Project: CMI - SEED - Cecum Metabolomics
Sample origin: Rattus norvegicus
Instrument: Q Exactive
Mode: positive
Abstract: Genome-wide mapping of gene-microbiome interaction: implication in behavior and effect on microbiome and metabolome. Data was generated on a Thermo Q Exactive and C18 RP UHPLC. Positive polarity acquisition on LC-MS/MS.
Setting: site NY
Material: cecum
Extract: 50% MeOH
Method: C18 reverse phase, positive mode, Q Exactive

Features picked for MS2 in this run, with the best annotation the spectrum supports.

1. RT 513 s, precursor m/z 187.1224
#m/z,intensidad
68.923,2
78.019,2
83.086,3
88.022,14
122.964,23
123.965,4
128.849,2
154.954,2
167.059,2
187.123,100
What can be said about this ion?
Unknown.

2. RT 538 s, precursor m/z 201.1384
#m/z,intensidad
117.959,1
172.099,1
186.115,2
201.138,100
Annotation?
C13H17N2+; most likely C13H16N2 as [M+H]+. No structure assigned. Confidence 0.93.
Structure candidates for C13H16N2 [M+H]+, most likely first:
- 1-ethyl-6-propan-2-yl-2,7-naphthyridine, CCc1nccc2cc(C(C)C)ncc12, p=0.11
- 6-ethyl-1-propan-2-yl-2,7-naphthyridine, CCc1cc2ccnc(C(C)C)c2cn1, p=0.07
- 2-ethyl-5,7-dimethylquinolin-4-amine, CCc1cc(N)c2c(C)cc(C)cc2n1, p=0.03
- none of these, p=0.79

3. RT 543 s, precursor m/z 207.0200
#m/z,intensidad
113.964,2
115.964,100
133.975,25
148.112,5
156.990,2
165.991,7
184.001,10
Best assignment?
No confident match or formula.
